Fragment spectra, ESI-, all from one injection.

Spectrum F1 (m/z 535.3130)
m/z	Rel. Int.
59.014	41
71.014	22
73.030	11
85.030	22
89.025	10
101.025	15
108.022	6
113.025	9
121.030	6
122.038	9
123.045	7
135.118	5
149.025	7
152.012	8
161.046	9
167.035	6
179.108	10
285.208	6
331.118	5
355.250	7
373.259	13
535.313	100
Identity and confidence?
The ion is C26H47O11-. Energy setting: 27.5.
Fragment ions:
- 59.014: C2H3O2-
- 71.014: C3H3O2-
- 73.030: C3H5O2-
- 85.030: C4H5O2-
- 89.025: C3H5O3-
- 101.025: C4H5O3-
- 108.022: C6H4O2-•
- 113.025: C5H5O3-
- 121.030: C7H5O2-
- 122.038: C7H6O2-•
- 123.045: C7H7O2-
- 135.118: C10H15-
- 149.025: C8H5O3-
- 152.012: C7H4O4-•
- 161.046: C6H9O5-
- 167.035: C8H7O4-
- 179.108: C11H15O2-
- 285.208: C16H29O4-
- 355.250: C20H35O5- (loss of C6H12O6)
- 373.259: C20H37O6- (loss of C6H10O5)
- 535.313: C26H47O11- (precursor)

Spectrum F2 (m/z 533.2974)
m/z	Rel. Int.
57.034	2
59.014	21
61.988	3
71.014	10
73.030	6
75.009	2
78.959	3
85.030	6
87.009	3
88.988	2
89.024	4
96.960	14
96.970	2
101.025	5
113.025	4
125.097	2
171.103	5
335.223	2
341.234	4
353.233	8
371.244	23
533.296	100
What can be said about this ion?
The ion is C26H45O11-. Energy setting: 27.5.
Fragment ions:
- 57.034: C3H5O-
- 59.014: C2H3O2-
- 71.014: C3H3O2-
- 73.030: C3H5O2-
- 75.009: C2H3O3-
- 85.030: C4H5O2-
- 87.009: C3H3O3-
- 88.988: C2HO4-
- 89.024: C3H5O3-
- 101.025: C4H5O3-
- 113.025: C5H5O3-
- 125.097: C8H13O-
- 171.103: C9H15O3-
- 335.223: C20H31O4- (loss of C6H14O7)
- 341.234: C19H33O5- (loss of C7H12O6)
- 353.233: C20H33O5- (loss of C6H12O6)
- 371.244: C20H35O6- (loss of C6H10O5)
- 533.296: C26H45O11- (precursor)

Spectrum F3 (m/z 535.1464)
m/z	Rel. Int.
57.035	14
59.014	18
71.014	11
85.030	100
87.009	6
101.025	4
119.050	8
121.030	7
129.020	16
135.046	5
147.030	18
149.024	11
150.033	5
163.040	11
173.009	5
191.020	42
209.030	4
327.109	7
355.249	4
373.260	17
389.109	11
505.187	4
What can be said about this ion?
C25H27O13-; most likely C25H28O13 as [M-H]-. No structure assigned. Energy setting: 27.5.
Fragment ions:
- 57.035: C3H5O-
- 59.014: C2H3O2-
- 71.014: C3H3O2-
- 85.030: C4H5O2-
- 87.009: C3H3O3-
- 119.050: C8H7O-
- 121.030: C7H5O2-
- 129.020: C5H5O4-
- 135.046: C8H7O2-
- 147.030: C5H7O5-
- 149.024: C8H5O3-
- 163.040: C9H7O3-
- 173.009: C6H5O6-
- 191.020: C6H7O7-
- 209.030: C6H9O8-
- 327.109: C15H19O8-
- 389.109: C16H21O11- (loss of C9H6O2)

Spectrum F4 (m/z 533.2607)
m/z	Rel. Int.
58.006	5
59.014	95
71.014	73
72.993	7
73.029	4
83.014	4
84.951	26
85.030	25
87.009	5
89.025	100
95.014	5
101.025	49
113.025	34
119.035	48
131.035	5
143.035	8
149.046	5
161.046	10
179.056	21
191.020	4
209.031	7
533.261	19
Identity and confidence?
The ion is C25H41O12-. Energy setting: 27.5.
Fragment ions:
- 59.014: C2H3O2-
- 71.014: C3H3O2-
- 72.993: C2HO3-
- 85.030: C4H5O2-
- 87.009: C3H3O3-
- 89.025: C3H5O3-
- 95.014: C5H3O2-
- 101.025: C4H5O3-
- 113.025: C5H5O3-
- 119.035: C4H7O4-
- 131.035: C5H7O4-
- 143.035: C6H7O4-
- 149.046: C5H9O5-
- 161.046: C6H9O5-
- 179.056: C6H11O6-
- 191.020: C6H7O7-
- 209.031: C6H9O8-
- 533.261: C25H41O12- (precursor)

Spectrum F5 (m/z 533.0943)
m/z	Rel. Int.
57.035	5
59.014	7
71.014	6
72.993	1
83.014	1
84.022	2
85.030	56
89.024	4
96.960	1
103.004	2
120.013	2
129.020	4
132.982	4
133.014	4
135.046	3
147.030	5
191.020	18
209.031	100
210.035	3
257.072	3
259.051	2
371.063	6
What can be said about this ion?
C24H21O14-; most likely C24H22O14 as [M-H]-. No structure assigned. Energy setting: 27.5.
Fragment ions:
- 57.035: C3H5O-
- 59.014: C2H3O2-
- 71.014: C3H3O2-
- 85.030: C4H5O2-
- 133.014: C4H5O5-
- 147.030: C5H7O5-
- 191.020: C6H7O7-
- 209.031: C6H9O8-
- 371.063: C15H15O11- (loss of C9H6O3)

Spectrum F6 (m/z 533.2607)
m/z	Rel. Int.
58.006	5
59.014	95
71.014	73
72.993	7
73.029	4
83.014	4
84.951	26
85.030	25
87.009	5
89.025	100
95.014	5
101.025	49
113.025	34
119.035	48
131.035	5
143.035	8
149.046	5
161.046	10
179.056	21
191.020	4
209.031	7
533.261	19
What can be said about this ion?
The ion is C25H41O12-. Energy setting: 27.5.
Fragment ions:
- 59.014: C2H3O2-
- 71.014: C3H3O2-
- 72.993: C2HO3-
- 85.030: C4H5O2-
- 87.009: C3H3O3-
- 89.025: C3H5O3-
- 95.014: C5H3O2-
- 101.025: C4H5O3-
- 113.025: C5H5O3-
- 119.035: C4H7O4-
- 131.035: C5H7O4-
- 143.035: C6H7O4-
- 149.046: C5H9O5-
- 161.046: C6H9O5-
- 179.056: C6H11O6-
- 191.020: C6H7O7-
- 209.031: C6H9O8-
- 533.261: C25H41O12- (precursor)

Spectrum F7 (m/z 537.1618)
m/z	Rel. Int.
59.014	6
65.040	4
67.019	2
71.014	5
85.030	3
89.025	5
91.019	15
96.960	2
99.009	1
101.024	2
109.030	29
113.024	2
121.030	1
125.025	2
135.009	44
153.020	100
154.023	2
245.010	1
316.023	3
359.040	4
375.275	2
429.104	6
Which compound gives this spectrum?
C25H29O13-; most likely C25H30O13 as [M-H]-. No structure assigned. Energy setting: 27.5.
Candidates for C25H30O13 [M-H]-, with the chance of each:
- O=C(OCc1ccccc1)c1c(O)cccc1OC1OC(COC2OCC(O)(CO)C2O)C(O)C(O)C1O, p=0.08
- O=C(OCc1ccccc1)c1c(O)cccc1OC1OC(CO)C(O)C(O)C1OC1OCC(O)(CO)C1O, p=0.06
- none of these, p=0.86
Fragment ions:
- 59.014: C2H3O2-
- 65.040: C5H5-
- 71.014: C3H3O2-
- 89.025: C3H5O3-
- 109.030: C6H5O2-
- 153.020: C7H5O4-
- 359.040: C17H11O9- (loss of C8H18O4)
- 429.104: C18H21O12- (loss of C7H8O)

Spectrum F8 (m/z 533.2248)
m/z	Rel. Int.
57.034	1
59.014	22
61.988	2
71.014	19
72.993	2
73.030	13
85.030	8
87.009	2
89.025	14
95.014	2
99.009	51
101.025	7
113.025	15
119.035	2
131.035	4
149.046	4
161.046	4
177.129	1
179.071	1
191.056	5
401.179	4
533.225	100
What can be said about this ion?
The ion is C24H37O13-. Likely class: Prenol lipids. Energy setting: 27.5.
Fragment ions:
- 59.014: C2H3O2-
- 71.014: C3H3O2-
- 73.030: C3H5O2-
- 85.030: C4H5O2-
- 89.025: C3H5O3-
- 95.014: C5H3O2-
- 99.009: C4H3O3-
- 101.025: C4H5O3-
- 113.025: C5H5O3-
- 131.035: C5H7O4-
- 149.046: C5H9O5-
- 161.046: C6H9O5-
- 191.056: C7H11O6-
- 533.225: C24H37O13- (precursor)

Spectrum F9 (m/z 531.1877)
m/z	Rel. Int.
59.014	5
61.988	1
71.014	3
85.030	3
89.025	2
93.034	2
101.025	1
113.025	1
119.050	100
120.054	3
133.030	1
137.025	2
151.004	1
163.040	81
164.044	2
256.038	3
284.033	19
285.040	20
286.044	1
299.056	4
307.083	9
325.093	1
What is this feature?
C27H31O11-; most likely C27H32O11 as [M-H]-. No structure assigned. Energy setting: 27.5.
Fragment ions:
- 59.014: C2H3O2-
- 119.050: C8H7O-
- 163.040: C9H7O3-
- 284.033: C15H8O6-•
- 285.040: C15H9O6-
- 299.056: C16H11O6-
- 307.083: C15H15O7-

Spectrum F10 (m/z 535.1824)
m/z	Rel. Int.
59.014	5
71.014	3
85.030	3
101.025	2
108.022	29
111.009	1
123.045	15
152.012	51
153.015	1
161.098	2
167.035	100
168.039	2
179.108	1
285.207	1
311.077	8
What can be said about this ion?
C26H31O12-; most likely C26H32O12 as [M-H]-. No structure assigned. Likely class: Tannins. Energy setting: 27.5.
Fragment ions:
- 59.014: C2H3O2-
- 108.022: C6H4O2-•
- 123.045: C7H7O2-
- 152.012: C7H4O4-•
- 167.035: C8H7O4-
- 311.077: C14H15O8-

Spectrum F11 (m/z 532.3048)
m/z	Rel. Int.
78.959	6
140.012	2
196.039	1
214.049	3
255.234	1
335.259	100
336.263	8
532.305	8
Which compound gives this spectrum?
C26H47NO8P-; most likely C26H48NO8P as [M-H]-. No structure assigned. Likely class: Glycerophospholipids. Energy setting: 27.5.
Candidates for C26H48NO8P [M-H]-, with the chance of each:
- CCCCCc1cc(C)c(CCCCCCCCCCC(=O)OCC(O)COP(=O)(O)OCCN)o1 (in silico), p=0.12
- CCCCCc1cc(C)c(CCCCCCCCCCC(=O)OC(CO)COP(=O)(O)OCCN)o1 (in silico), p=0.04
- none of these, p=0.84
Fragment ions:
- 78.959: O3P-
- 335.259: C21H35O3- (loss of C5H12NO5P)
- 532.305: C26H47NO8P- (precursor)

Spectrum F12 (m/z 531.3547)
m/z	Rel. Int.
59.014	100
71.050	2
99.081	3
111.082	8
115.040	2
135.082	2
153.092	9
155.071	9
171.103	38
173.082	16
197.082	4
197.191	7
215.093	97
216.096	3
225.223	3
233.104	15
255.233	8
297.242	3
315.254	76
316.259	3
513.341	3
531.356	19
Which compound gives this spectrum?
Best ion formula, uncertain: C28H51O9-. Energy setting: 27.5.
Fragment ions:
- 59.014: C2H3O2-
- 111.082: C7H11O-
- 153.092: C9H13O2-
- 155.071: C8H11O3-
- 171.103: C9H15O3-
- 173.082: C8H13O4-
- 197.191: C13H25O-
- 215.093: C10H15O5-
- 233.104: C10H17O6-
- 255.233: C16H31O2-
- 315.254: C18H35O4-
- 531.356: C28H51O9- (precursor)

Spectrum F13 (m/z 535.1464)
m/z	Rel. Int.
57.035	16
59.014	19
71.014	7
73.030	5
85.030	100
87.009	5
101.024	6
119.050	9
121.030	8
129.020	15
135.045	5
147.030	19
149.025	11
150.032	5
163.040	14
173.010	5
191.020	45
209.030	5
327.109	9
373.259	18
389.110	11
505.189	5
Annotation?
C25H27O13-; most likely C25H28O13 as [M-H]-. No structure assigned. Energy setting: 27.5.
Fragment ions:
- 57.035: C3H5O-
- 59.014: C2H3O2-
- 71.014: C3H3O2-
- 73.030: C3H5O2-
- 85.030: C4H5O2-
- 87.009: C3H3O3-
- 101.024: C4H5O3-
- 119.050: C8H7O-
- 121.030: C7H5O2-
- 129.020: C5H5O4-
- 135.045: C8H7O2-
- 147.030: C5H7O5-
- 149.025: C8H5O3-
- 163.040: C9H7O3-
- 173.010: C6H5O6-
- 191.020: C6H7O7-
- 209.030: C6H9O8-
- 327.109: C15H19O8-
- 389.110: C16H21O11- (loss of C9H6O2)

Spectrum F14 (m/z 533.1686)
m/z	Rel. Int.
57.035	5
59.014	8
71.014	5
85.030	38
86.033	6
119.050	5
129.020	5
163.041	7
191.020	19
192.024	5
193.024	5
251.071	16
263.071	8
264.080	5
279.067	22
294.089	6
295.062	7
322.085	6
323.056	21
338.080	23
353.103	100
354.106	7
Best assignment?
C26H29O12-; most likely C26H30O12 as [M-H]-. No structure assigned. Energy setting: 27.5.
Fragment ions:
- 57.035: C3H5O-
- 59.014: C2H3O2-
- 71.014: C3H3O2-
- 85.030: C4H5O2-
- 119.050: C8H7O-
- 129.020: C5H5O4-
- 163.041: C9H7O3-
- 191.020: C6H7O7-
- 251.071: C16H11O3-
- 263.071: C17H11O3-
- 279.067: C17H11O4-
- 295.062: C17H11O5-
- 323.056: C18H11O6-
- 338.080: C19H14O6-•
- 353.103: C20H17O6- (loss of C6H12O6)

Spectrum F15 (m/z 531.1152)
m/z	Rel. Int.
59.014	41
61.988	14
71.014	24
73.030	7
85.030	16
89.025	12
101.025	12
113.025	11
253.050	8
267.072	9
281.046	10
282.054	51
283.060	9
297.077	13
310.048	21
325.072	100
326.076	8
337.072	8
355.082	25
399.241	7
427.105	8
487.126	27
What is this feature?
The ion is C25H23O13-. Energy setting: 27.5.
Fragment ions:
- 59.014: C2H3O2-
- 71.014: C3H3O2-
- 73.030: C3H5O2-
- 85.030: C4H5O2-
- 89.025: C3H5O3-
- 101.025: C4H5O3-
- 113.025: C5H5O3-
- 253.050: C15H9O4-
- 267.072: C9H15O9-
- 281.046: C16H9O5-
- 282.054: C16H10O5-•
- 297.077: C17H13O5-
- 310.048: C17H10O6-•
- 325.072: C18H13O6-
- 337.072: C19H13O6- (loss of C6H10O7)
- 355.082: C19H15O7- (loss of C6H8O6)
- 427.105: C22H19O9- (loss of C3H4O4)
- 487.126: C24H23O11- (loss of CO2)

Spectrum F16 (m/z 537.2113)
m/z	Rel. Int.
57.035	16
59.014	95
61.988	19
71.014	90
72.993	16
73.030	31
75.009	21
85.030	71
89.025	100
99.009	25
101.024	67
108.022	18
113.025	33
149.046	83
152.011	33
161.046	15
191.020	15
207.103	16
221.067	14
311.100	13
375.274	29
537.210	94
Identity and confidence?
The ion is C24H38ClO11-. Energy setting: 27.5.
Fragment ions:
- 57.035: C3H5O-
- 59.014: C2H3O2-
- 71.014: C3H3O2-
- 72.993: C2HO3-
- 73.030: C3H5O2-
- 75.009: C2H3O3-
- 85.030: C4H5O2-
- 89.025: C3H5O3-
- 99.009: C4H3O3-
- 101.024: C4H5O3-
- 108.022: C6H4O2-•
- 113.025: C5H5O3-
- 149.046: C5H9O5-
- 152.011: C7H4O4-•
- 161.046: C6H9O5-
- 191.020: C6H7O7-
- 207.103: C12H15O3-
- 221.067: C8H13O7-
- 311.100: C11H19O10-
- 537.210: C24H38ClO11- (precursor)

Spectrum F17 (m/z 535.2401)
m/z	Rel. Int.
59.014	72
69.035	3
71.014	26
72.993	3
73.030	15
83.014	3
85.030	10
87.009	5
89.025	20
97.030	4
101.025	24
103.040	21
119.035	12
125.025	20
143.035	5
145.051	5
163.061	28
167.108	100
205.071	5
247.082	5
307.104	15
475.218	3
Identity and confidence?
The ion is C24H39O13-. Energy setting: 27.5.
Fragment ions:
- 59.014: C2H3O2-
- 71.014: C3H3O2-
- 73.030: C3H5O2-
- 85.030: C4H5O2-
- 87.009: C3H3O3-
- 89.025: C3H5O3-
- 97.030: C5H5O2-
- 101.025: C4H5O3-
- 103.040: C4H7O3-
- 119.035: C4H7O4-
- 125.025: C6H5O3-
- 143.035: C6H7O4-
- 145.051: C6H9O4-
- 163.061: C6H11O5-
- 167.108: C10H15O2-
- 205.071: C8H13O6-
- 247.082: C10H15O7-
- 307.104: C12H19O9-

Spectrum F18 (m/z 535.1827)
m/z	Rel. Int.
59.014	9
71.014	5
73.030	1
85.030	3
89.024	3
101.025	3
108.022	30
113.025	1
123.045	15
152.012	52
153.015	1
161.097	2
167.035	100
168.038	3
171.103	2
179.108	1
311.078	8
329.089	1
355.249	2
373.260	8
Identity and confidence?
C26H31O12-; most likely C26H32O12 as [M-H]-. No structure assigned. Likely class: Tannins. Energy setting: 27.5.
Fragment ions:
- 59.014: C2H3O2-
- 71.014: C3H3O2-
- 108.022: C6H4O2-•
- 123.045: C7H7O2-
- 152.012: C7H4O4-•
- 167.035: C8H7O4-
- 311.078: C14H15O8-

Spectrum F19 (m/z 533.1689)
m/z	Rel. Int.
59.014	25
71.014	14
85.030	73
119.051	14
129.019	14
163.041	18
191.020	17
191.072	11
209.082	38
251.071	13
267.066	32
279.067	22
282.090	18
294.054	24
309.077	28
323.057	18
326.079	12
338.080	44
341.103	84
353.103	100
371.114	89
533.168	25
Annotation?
C26H29O12-; most likely C26H30O12 as [M-H]-. No structure assigned. Likely class: 2-arylbenzofuran flavonoids. Energy setting: 27.5.
Candidates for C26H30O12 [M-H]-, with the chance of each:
- COc1cc(C2Oc3c(OC)cc(C=CC(=O)OC4OC(CO)C(O)C(O)C4O)cc3C2CO)ccc1O (in silico), p=0.12
- Aegineoside, COc1cc(C2Oc3c(OC)cc(C=CC(=O)O)cc3C2CO)ccc1OC1OC(CO)C(O)C(O)C1O, p=0.05
- none of these, p=0.83
Fragment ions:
- 59.014: C2H3O2-
- 71.014: C3H3O2-
- 85.030: C4H5O2-
- 119.051: C8H7O-
- 129.019: C5H5O4-
- 163.041: C9H7O3-
- 191.020: C6H7O7-
- 191.072: C11H11O3-
- 209.082: C11H13O4-
- 251.071: C16H11O3-
- 267.066: C16H11O4-
- 279.067: C17H11O4-
- 282.090: C17H14O4-•
- 294.054: C17H10O5-•
- 309.077: C18H13O5-
- 323.057: C18H11O6-
- 338.080: C19H14O6-•
- 341.103: C19H17O6- (loss of C7H12O6)
- 353.103: C20H17O6- (loss of C6H12O6)
- 371.114: C20H19O7- (loss of C6H10O5)
- 533.168: C26H29O12- (precursor)

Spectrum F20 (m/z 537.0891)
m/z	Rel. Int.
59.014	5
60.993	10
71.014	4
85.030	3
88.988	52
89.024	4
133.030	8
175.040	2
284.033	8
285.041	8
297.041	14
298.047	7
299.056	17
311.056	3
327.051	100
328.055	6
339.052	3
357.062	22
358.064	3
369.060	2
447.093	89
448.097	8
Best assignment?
The ion is C23H21O15-. Energy setting: 27.5.
Fragment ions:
- 59.014: C2H3O2-
- 60.993: CHO3-
- 71.014: C3H3O2-
- 88.988: C2HO4-
- 133.030: C8H5O2-
- 285.041: C15H9O6-
- 297.041: C16H9O6-
- 299.056: C16H11O6-
- 327.051: C17H11O7-
- 357.062: C18H13O8- (loss of C5H8O7)
- 447.093: C21H19O11- (loss of C2H2O4)

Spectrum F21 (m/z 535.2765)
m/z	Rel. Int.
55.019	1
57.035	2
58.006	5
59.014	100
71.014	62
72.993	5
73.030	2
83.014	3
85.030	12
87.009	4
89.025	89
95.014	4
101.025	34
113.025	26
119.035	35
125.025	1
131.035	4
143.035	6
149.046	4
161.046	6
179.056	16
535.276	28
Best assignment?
The ion is C25H43O12-. Energy setting: 27.5.
Fragment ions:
- 59.014: C2H3O2-
- 71.014: C3H3O2-
- 72.993: C2HO3-
- 85.030: C4H5O2-
- 89.025: C3H5O3-
- 101.025: C4H5O3-
- 113.025: C5H5O3-
- 119.035: C4H7O4-
- 143.035: C6H7O4-
- 161.046: C6H9O5-
- 179.056: C6H11O6-
- 535.276: C25H43O12- (precursor)

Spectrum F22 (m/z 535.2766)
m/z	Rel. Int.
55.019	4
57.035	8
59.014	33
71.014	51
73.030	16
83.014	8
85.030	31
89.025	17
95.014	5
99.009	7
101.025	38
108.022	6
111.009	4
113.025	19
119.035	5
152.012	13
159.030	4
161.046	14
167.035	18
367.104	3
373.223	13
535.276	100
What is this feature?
The ion is C25H43O12-. Energy setting: 27.5.
Fragment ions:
- 55.019: C3H3O-
- 57.035: C3H5O-
- 59.014: C2H3O2-
- 71.014: C3H3O2-
- 73.030: C3H5O2-
- 83.014: C4H3O2-
- 85.030: C4H5O2-
- 89.025: C3H5O3-
- 95.014: C5H3O2-
- 99.009: C4H3O3-
- 101.025: C4H5O3-
- 108.022: C6H4O2-•
- 111.009: C5H3O3-
- 113.025: C5H5O3-
- 119.035: C4H7O4-
- 152.012: C7H4O4-•
- 159.030: C6H7O5-
- 161.046: C6H9O5-
- 167.035: C8H7O4-
- 373.223: C19H33O7- (loss of C6H10O5)
- 535.276: C25H43O12- (precursor)

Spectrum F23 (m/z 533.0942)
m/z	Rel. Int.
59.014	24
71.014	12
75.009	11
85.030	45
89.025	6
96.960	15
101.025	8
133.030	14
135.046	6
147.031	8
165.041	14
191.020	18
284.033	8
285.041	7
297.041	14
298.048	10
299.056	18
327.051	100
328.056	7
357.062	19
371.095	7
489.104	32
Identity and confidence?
C24H21O14-; most likely C24H22O14 as [M-H]-. No structure assigned. Energy setting: 27.5.
Candidates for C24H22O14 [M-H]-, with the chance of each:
- O=C(O)CC(=O)OCC1OC(c2c(O)cc3oc(-c4ccc(O)c(O)c4)cc(=O)c3c2O)C(O)C(O)C1O, p=0.12
- O=C(O)CC(=O)OCC1OC(c2c(O)cc(O)c3c(=O)cc(-c4ccc(O)c(O)c4)oc23)C(O)C(O)C1O (in silico), p=0.11
- O=C(O)CC(=O)OC1C(c2c(O)cc(O)c3c(=O)cc(-c4ccc(O)c(O)c4)oc23)OC(CO)C(O)C1O, p=0.03
- none of these, p=0.74
Fragment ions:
- 59.014: C2H3O2-
- 71.014: C3H3O2-
- 75.009: C2H3O3-
- 85.030: C4H5O2-
- 89.025: C3H5O3-
- 101.025: C4H5O3-
- 133.030: C8H5O2-
- 135.046: C8H7O2-
- 147.031: C5H7O5-
- 165.041: C5H9O6-
- 191.020: C6H7O7-
- 285.041: C15H9O6-
- 297.041: C16H9O6-
- 299.056: C16H11O6-
- 327.051: C17H11O7-
- 357.062: C18H13O8- (loss of C6H8O6)
- 489.104: C23H21O12- (loss of CO2)

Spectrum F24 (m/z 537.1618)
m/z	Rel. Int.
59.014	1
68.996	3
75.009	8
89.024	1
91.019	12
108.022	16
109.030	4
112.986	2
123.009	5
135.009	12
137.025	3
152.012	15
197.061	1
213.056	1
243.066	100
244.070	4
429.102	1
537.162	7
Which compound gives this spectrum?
C25H29O13-; most likely C25H30O13 as [M-H]-. No structure assigned. Energy setting: 27.5.
Fragment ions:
- 75.009: C2H3O3-
- 108.022: C6H4O2-•
- 109.030: C6H5O2-
- 152.012: C7H4O4-•
- 243.066: C14H11O4-
- 537.162: C25H29O13- (precursor)

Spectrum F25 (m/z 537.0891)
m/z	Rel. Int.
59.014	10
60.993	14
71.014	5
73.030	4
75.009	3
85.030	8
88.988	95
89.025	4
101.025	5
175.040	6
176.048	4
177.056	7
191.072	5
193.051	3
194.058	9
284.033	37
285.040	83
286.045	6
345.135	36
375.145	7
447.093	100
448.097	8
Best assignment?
Best ion formula, uncertain: C23H21O15-. Energy setting: 27.5.
Fragment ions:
- 59.014: C2H3O2-
- 60.993: CHO3-
- 71.014: C3H3O2-
- 85.030: C4H5O2-
- 88.988: C2HO4-
- 101.025: C4H5O3-
- 175.040: C10H7O3-
- 177.056: C10H9O3-
- 191.072: C11H11O3-
- 284.033: C15H8O6-•
- 285.040: C15H9O6-
- 447.093: C21H19O11- (loss of C2H2O4)

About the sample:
Organism listed for the study: Rhynchosia volubilis
MS platform: Q Exactive
Study: Reference metabolome of Rhynchosia volubilis, several tissues, redundant spectra removed
